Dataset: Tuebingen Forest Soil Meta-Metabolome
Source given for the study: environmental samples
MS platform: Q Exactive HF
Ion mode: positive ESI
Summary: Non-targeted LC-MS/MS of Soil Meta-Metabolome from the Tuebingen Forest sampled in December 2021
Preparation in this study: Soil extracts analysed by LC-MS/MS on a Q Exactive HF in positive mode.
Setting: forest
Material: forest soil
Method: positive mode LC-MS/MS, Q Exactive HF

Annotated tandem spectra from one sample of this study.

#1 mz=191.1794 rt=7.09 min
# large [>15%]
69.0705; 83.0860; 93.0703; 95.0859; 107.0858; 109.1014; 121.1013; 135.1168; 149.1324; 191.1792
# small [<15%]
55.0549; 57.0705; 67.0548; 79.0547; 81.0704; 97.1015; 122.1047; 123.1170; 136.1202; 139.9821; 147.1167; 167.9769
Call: Ion formula C14H23+; adduct and structure open.
Fragment ions: 55.0549 C4H7+; 57.0705 C4H9+; 67.0548 C5H7+; 69.0705 C5H9+; 79.0547 C6H7+; 81.0704 C6H9+; 83.0860 C6H11+; 93.0703 C7H9+ loss of C7H14; 95.0859 C7H11+ loss of C7H12; 97.1015 C7H13+ loss of C7H10; 107.0858 C8H11+ loss of C6H12; 109.1014 C8H13+ loss of C6H10; 149.1324 C11H17+ loss of C3H6; 191.1792 C14H23+ (precursor)

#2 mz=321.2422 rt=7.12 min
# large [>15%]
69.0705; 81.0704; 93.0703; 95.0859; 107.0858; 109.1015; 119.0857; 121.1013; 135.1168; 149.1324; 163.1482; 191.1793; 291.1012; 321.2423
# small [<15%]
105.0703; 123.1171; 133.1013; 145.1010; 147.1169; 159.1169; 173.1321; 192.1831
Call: Likely formula C20H32O3 ([M+H]+, ion C20H33O3+).
Fragment ions: 69.0705 C5H9+; 81.0704 C6H9+; 93.0703 C7H9+; 95.0859 C7H11+; 105.0703 C8H9+; 107.0858 C8H11+; 109.1015 C8H13+; 119.0857 C9H11+; 149.1324 C11H17+; 163.1482 C12H19+; 191.1793 C14H23+; 321.2423 C20H33O3+ (precursor)

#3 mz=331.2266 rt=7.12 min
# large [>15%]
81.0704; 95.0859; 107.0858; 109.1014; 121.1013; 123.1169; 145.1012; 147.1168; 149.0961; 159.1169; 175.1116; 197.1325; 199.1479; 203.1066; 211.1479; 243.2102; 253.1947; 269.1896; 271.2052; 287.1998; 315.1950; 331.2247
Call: Not annotated.

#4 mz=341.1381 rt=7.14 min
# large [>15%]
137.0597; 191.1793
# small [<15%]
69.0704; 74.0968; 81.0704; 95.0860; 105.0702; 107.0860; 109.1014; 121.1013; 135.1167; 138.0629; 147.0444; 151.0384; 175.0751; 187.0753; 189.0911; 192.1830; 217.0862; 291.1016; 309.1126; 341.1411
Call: Ion formula C20H21O5+; adduct and structure open.
Fragment ions: 81.0704 C6H9+; 95.0860 C7H11+; 109.1014 C8H13+; 137.0597 C8H9O2+; 151.0384 C8H7O3+; 175.0751 C11H11O2+; 189.0911 C12H13O2+; 291.1016 C19H15O3+ loss of CH6O2; 341.1411 C20H21O5+ (precursor)

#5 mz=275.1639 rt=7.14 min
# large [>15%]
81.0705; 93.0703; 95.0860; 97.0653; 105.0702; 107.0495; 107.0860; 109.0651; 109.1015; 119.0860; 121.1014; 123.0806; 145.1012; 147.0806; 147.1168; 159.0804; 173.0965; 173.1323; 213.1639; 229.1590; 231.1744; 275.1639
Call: Ion formula C17H23O3+; adduct and structure open.
Structure candidates for C17H22O3 [M+H]+, most likely first: 14% Podocarpic acid, CC1(C(=O)O)CCCC2(C)c3cc(O)ccc3CCC12; 6% C=C1CCCC2(C)Cc3occ(C)c3C(OC(C)=O)C12; 80% none of these
Fragment ions: 81.0705 C6H9+; 93.0703 C7H9+; 95.0860 C7H11+; 97.0653 C6H9O+; 105.0702 C8H9+; 107.0495 C7H7O+; 107.0860 C8H11+; 109.0651 C7H9O+; 109.1015 C8H13+; 119.0860 C9H11+; 123.0806 C8H11O+; 147.0806 C10H11O+; 159.0804 C11H11O+; 173.0965 C12H13O+; 213.1639 C16H21+ loss of CH2O3; 229.1590 C16H21O+ loss of CH2O2; 231.1744 C16H23O+ loss of CO2; 275.1639 C17H23O3+ (precursor)

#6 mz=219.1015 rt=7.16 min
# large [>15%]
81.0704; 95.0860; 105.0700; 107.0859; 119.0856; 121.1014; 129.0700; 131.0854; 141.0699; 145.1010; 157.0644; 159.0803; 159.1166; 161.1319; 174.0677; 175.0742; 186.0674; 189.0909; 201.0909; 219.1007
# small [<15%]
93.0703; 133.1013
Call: Ion formula C13H15O3+; adduct and structure open.
Fragment ions: 81.0704 C6H9+; 93.0703 C7H9+; 95.0860 C7H11+; 105.0700 C8H9+; 107.0859 C8H11+; 119.0856 C9H11+; 129.0700 C10H9+ loss of C3H6O3; 141.0699 C11H9+ loss of C2H6O3; 157.0644 C11H9O+ loss of C2H6O2; 159.0803 C11H11O+ loss of C2H4O2; 174.0677 C11H10O2+•; 186.0674 C12H10O2+•; 189.0909 C12H13O2+ loss of CH2O; 201.0909 C13H13O2+ loss of H2O; 219.1007 C13H15O3+ (precursor)

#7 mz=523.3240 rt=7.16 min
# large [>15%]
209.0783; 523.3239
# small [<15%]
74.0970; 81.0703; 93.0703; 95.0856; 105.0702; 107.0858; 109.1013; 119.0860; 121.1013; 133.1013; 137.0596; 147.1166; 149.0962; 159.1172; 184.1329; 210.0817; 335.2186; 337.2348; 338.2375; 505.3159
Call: Unknown.

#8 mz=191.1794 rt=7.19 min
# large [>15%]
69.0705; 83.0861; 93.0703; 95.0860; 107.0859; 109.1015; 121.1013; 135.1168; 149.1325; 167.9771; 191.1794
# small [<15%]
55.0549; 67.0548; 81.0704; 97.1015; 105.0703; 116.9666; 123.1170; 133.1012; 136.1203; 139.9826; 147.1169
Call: Ion formula C14H23+; adduct and structure open.
Fragment ions: 55.0549 C4H7+; 67.0548 C5H7+; 69.0705 C5H9+; 81.0704 C6H9+; 83.0861 C6H11+; 93.0703 C7H9+ loss of C7H14; 95.0860 C7H11+ loss of C7H12; 97.1015 C7H13+ loss of C7H10; 105.0703 C8H9+ loss of C6H14; 107.0859 C8H11+ loss of C6H12; 109.1015 C8H13+ loss of C6H10; 149.1325 C11H17+ loss of C3H6; 191.1794 C14H23+ (precursor)

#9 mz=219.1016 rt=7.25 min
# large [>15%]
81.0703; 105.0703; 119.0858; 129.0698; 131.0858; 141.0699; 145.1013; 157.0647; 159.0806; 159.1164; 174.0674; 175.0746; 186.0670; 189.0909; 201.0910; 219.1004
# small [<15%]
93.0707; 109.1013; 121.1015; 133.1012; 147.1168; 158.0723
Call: Ion formula C13H15O3+; adduct and structure open.
Fragment ions: 81.0703 C6H9+; 93.0707 C7H9+; 105.0703 C8H9+; 119.0858 C9H11+; 129.0698 C10H9+ loss of C3H6O3; 141.0699 C11H9+ loss of C2H6O3; 157.0647 C11H9O+ loss of C2H6O2; 158.0723 C11H10O+•; 159.0806 C11H11O+ loss of C2H4O2; 174.0674 C11H10O2+•; 175.0746 C11H11O2+ loss of C2H4O; 186.0670 C12H10O2+•; 189.0909 C12H13O2+ loss of CH2O; 201.0910 C13H13O2+ loss of H2O; 219.1004 C13H15O3+ (precursor)

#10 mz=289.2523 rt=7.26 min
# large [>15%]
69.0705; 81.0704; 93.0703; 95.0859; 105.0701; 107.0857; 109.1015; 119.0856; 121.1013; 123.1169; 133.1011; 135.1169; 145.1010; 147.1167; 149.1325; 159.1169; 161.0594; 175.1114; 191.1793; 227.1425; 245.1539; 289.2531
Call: Ion formula C20H33O+; adduct and structure open.
Fragment ions: 69.0705 C5H9+; 81.0704 C6H9+; 93.0703 C7H9+; 95.0859 C7H11+; 105.0701 C8H9+; 107.0857 C8H11+; 109.1015 C8H13+; 119.0856 C9H11+; 149.1325 C11H17+; 175.1114 C12H15O+; 191.1793 C14H23+ loss of C6H10O; 289.2531 C20H33O+ (precursor)

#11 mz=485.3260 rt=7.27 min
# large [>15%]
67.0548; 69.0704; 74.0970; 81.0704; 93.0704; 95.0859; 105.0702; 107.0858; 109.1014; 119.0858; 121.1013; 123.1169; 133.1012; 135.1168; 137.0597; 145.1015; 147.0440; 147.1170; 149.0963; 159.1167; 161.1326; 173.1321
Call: Ion formula C30H45O5+; adduct and structure open.
Fragment ions: 67.0548 C5H7+; 69.0704 C5H9+; 81.0704 C6H9+; 93.0704 C7H9+; 95.0859 C7H11+; 105.0702 C8H9+; 107.0858 C8H11+; 109.1014 C8H13+; 119.0858 C9H11+; 137.0597 C8H9O2+; 147.0440 C9H7O2+; 161.1326 C12H17+

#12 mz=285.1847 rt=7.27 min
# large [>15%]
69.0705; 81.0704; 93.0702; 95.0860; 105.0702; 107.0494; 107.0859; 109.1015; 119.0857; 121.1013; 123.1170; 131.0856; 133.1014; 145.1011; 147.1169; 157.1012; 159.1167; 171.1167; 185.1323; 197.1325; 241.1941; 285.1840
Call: Ion formula C19H25O2+; adduct and structure open.
Fragment ions: 69.0705 C5H9+; 81.0704 C6H9+; 93.0702 C7H9+; 95.0860 C7H11+; 105.0702 C8H9+; 107.0494 C7H7O+; 107.0859 C8H11+; 109.1015 C8H13+; 119.0857 C9H11+; 185.1323 C14H17+; 197.1325 C15H17+ loss of C4H8O2; 285.1840 C19H25O2+ (precursor)

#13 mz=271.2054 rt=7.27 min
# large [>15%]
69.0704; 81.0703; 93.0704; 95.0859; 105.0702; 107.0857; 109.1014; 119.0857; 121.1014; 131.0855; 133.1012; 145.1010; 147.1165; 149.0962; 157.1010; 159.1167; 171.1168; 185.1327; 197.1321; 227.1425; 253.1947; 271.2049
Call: Ion formula C19H27O+; adduct and structure open. Possibly formed in the source.
Fragment ions: 69.0704 C5H9+; 81.0703 C6H9+; 93.0704 C7H9+; 95.0859 C7H11+; 105.0702 C8H9+; 107.0857 C8H11+; 109.1014 C8H13+; 119.0857 C9H11+; 185.1327 C14H17+ loss of C5H10O; 197.1321 C15H17+ loss of C4H10O; 227.1425 C16H19O+ loss of C3H8; 253.1947 C19H25+ loss of H2O; 271.2049 C19H27O+ (precursor)

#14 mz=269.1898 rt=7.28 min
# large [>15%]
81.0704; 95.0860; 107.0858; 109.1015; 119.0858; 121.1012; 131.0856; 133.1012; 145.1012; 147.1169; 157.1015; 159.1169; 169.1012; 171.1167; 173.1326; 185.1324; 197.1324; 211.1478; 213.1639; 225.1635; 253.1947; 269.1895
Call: Ion formula C19H25O+; adduct and structure open. Possibly formed in the source.
Fragment ions: 81.0704 C6H9+; 95.0860 C7H11+; 107.0858 C8H11+; 109.1015 C8H13+; 119.0858 C9H11+; 169.1012 C13H13+; 185.1324 C14H17+ loss of C5H8O; 197.1324 C15H17+ loss of C4H8O; 211.1478 C16H19+ loss of C3H6O; 213.1639 C16H21+ loss of C3H4O; 225.1635 C17H21+ loss of C2H4O; 269.1895 C19H25O+ (precursor)

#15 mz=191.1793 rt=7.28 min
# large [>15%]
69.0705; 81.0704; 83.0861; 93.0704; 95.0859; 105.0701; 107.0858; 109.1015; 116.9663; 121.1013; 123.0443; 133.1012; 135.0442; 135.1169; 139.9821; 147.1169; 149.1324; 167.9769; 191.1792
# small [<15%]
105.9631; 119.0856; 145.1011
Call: Ion formula C14H23+; adduct and structure open.
Fragment ions: 69.0705 C5H9+; 81.0704 C6H9+; 83.0861 C6H11+; 93.0704 C7H9+ loss of C7H14; 95.0859 C7H11+ loss of C7H12; 105.0701 C8H9+ loss of C6H14; 107.0858 C8H11+ loss of C6H12; 109.1015 C8H13+ loss of C6H10; 119.0856 C9H11+ loss of C5H12; 149.1324 C11H17+ loss of C3H6; 191.1792 C14H23+ (precursor)

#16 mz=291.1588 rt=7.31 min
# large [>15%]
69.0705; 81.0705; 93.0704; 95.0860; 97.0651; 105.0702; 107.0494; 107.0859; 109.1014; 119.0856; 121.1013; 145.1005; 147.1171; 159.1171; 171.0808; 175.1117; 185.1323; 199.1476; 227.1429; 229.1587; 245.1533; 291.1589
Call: Ion formula C17H23O4+; adduct and structure open.
Fragment ions: 69.0705 C5H9+; 81.0705 C6H9+; 93.0704 C7H9+; 95.0860 C7H11+; 97.0651 C6H9O+; 105.0702 C8H9+; 107.0494 C7H7O+; 107.0859 C8H11+; 109.1014 C8H13+; 119.0856 C9H11+; 171.0808 C12H11O+; 175.1117 C12H15O+; 185.1323 C14H17+; 199.1476 C15H19+ loss of C2H4O4; 227.1429 C16H19O+ loss of CH2O2 + H2O; 229.1587 C16H21O+ loss of CH2O3; 245.1533 C16H21O2+ loss of CH2O2; 291.1589 C17H23O4+ (precursor)

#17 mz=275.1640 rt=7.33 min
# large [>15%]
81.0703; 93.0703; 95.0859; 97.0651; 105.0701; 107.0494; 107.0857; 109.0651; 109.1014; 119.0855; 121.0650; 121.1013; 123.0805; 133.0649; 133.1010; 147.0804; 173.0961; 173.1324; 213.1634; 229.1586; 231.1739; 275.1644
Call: Ion formula C17H23O3+; adduct and structure open.
Structure candidates for C17H22O3 [M+H]+, most likely first: 14% Podocarpic acid, CC1(C(=O)O)CCCC2(C)c3cc(O)ccc3CCC12; 6% C=C1CCCC2(C)Cc3occ(C)c3C(OC(C)=O)C12; 80% none of these
Fragment ions: 81.0703 C6H9+; 93.0703 C7H9+; 95.0859 C7H11+; 97.0651 C6H9O+; 105.0701 C8H9+; 107.0494 C7H7O+; 107.0857 C8H11+; 109.0651 C7H9O+; 109.1014 C8H13+; 119.0855 C9H11+; 121.0650 C8H9O+; 123.0805 C8H11O+; 133.0649 C9H9O+; 147.0804 C10H11O+; 173.0961 C12H13O+; 213.1634 C16H21+ loss of CH2O3; 229.1586 C16H21O+ loss of CH2O2; 231.1739 C16H23O+ loss of CO2; 275.1644 C17H23O3+ (precursor)

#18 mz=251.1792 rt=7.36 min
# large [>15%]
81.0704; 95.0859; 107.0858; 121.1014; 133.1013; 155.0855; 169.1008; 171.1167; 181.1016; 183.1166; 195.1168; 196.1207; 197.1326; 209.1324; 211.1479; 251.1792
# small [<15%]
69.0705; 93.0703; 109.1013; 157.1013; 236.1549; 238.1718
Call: Ion formula C19H23+; adduct and structure open.
Fragment ions: 69.0705 C5H9+; 81.0704 C6H9+; 93.0703 C7H9+; 95.0859 C7H11+; 107.0858 C8H11+; 109.1013 C8H13+; 155.0855 C12H11+ loss of C7H12; 169.1008 C13H13+ loss of C6H10; 181.1016 C14H13+ loss of C5H10; 183.1166 C14H15+ loss of C5H8; 195.1168 C15H15+ loss of C4H8; 197.1326 C15H17+ loss of C4H6; 209.1324 C16H17+ loss of C3H6; 211.1479 C16H19+ loss of C3H4; 238.1718 C18H22+•; 251.1792 C19H23+ (precursor)

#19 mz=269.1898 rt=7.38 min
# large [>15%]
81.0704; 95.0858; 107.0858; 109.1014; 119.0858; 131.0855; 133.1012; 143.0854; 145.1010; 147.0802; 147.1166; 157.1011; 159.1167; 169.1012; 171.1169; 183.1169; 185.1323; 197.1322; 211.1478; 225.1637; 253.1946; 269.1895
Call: Ion formula C19H25O+; adduct and structure open.
Fragment ions: 81.0704 C6H9+; 95.0858 C7H11+; 107.0858 C8H11+; 109.1014 C8H13+; 119.0858 C9H11+; 143.0854 C11H11+; 147.0802 C10H11O+; 169.1012 C13H13+; 183.1169 C14H15+ loss of C5H10O; 185.1323 C14H17+ loss of C5H8O; 197.1322 C15H17+ loss of C4H8O; 211.1478 C16H19+ loss of C3H6O; 225.1637 C17H21+ loss of C2H4O; 269.1895 C19H25O+ (precursor)

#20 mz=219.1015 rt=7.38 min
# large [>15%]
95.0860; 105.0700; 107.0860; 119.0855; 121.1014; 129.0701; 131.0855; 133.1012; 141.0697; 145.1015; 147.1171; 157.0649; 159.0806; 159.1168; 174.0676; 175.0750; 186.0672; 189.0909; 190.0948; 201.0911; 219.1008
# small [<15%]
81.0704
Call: Ion formula C13H15O3+; adduct and structure open.
Fragment ions: 81.0704 C6H9+; 95.0860 C7H11+; 105.0700 C8H9+; 107.0860 C8H11+; 119.0855 C9H11+; 129.0701 C10H9+ loss of C3H6O3; 141.0697 C11H9+ loss of C2H6O3; 157.0649 C11H9O+ loss of C2H6O2; 159.0806 C11H11O+ loss of C2H4O2; 174.0676 C11H10O2+•; 175.0750 C11H11O2+ loss of C2H4O; 186.0672 C12H10O2+•; 189.0909 C12H13O2+ loss of CH2O; 201.0911 C13H13O2+ loss of H2O; 219.1008 C13H15O3+ (precursor)

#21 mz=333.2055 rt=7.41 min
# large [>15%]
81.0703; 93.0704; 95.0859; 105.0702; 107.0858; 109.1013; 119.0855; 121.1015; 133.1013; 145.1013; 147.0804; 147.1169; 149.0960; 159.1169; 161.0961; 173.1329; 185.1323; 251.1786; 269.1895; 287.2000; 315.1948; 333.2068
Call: Ion formula C20H29O4+; adduct and structure open. Class: Prenol lipids.
Fragment ions: 81.0703 C6H9+; 93.0704 C7H9+; 95.0859 C7H11+; 105.0702 C8H9+; 107.0858 C8H11+; 109.1013 C8H13+; 119.0855 C9H11+; 147.0804 C10H11O+; 161.0961 C11H13O+; 185.1323 C14H17+; 269.1895 C19H25O+ loss of CH2O2 + H2O; 287.2000 C19H27O2+ loss of CH2O2; 333.2068 C20H29O4+ (precursor)

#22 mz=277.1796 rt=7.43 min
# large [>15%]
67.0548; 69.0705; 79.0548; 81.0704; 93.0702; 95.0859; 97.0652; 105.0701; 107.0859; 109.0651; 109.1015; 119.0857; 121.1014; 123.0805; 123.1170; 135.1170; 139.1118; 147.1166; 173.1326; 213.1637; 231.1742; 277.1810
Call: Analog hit: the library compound | C=C1CCC2C(C)(C(=O)O)CCCC2(C)C1CCC(=CCO)CO | [M+H-H2O]+ | delta -42.0470 | -C3H6. That gives C17H25O3+. The scaffold is a hypothesis.
Fragment ions: 67.0548 C5H7+; 79.0548 C6H7+; 81.0704 C6H9+; 93.0702 C7H9+; 95.0859 C7H11+; 97.0652 C6H9O+; 105.0701 C8H9+; 107.0859 C8H11+; 109.0651 C7H9O+; 109.1015 C8H13+; 119.0857 C9H11+; 123.0805 C8H11O+; 213.1637 C16H21+ loss of CH2O2 + H2O; 231.1742 C16H23O+ loss of CH2O2; 277.1810 C17H25O3+ (precursor)

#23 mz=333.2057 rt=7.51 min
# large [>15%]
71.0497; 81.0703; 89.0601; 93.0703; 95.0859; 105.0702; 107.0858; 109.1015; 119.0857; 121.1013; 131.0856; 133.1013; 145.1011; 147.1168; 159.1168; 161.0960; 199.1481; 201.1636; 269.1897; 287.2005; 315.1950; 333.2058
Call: Ion formula C20H29O4+; adduct and structure open.
Fragment ions: 71.0497 C4H7O+; 81.0703 C6H9+; 93.0703 C7H9+; 95.0859 C7H11+; 105.0702 C8H9+; 107.0858 C8H11+; 109.1015 C8H13+; 119.0857 C9H11+; 161.0960 C11H13O+; 199.1481 C15H19+; 201.1636 C15H21+; 269.1897 C19H25O+ loss of CH2O2 + H2O; 287.2005 C19H27O2+ loss of CH2O2; 315.1950 C20H27O3+ loss of H2O; 333.2058 C20H29O4+ (precursor)

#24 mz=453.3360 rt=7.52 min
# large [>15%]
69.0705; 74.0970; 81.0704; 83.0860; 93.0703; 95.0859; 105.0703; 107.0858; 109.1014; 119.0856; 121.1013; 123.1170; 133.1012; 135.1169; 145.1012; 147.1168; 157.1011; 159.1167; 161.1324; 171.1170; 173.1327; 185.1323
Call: Ion formula C30H45O3+; adduct and structure open. Class: Prenol lipids.
Fragment ions: 69.0705 C5H9+; 81.0704 C6H9+; 83.0860 C6H11+; 93.0703 C7H9+; 95.0859 C7H11+; 105.0703 C8H9+; 107.0858 C8H11+; 109.1014 C8H13+; 119.0856 C9H11+; 161.1324 C12H17+; 185.1323 C14H17+

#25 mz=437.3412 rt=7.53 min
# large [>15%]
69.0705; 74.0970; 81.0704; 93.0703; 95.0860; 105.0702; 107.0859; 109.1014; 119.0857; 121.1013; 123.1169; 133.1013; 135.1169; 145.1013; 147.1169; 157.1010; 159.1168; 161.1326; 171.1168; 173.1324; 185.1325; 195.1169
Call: Ion formula C30H45O2+; adduct and structure open.
Fragment ions: 69.0705 C5H9+; 81.0704 C6H9+; 93.0703 C7H9+; 95.0860 C7H11+; 105.0702 C8H9+; 107.0859 C8H11+; 109.1014 C8H13+; 119.0857 C9H11+; 161.1326 C12H17+; 185.1325 C14H17+; 195.1169 C15H15+
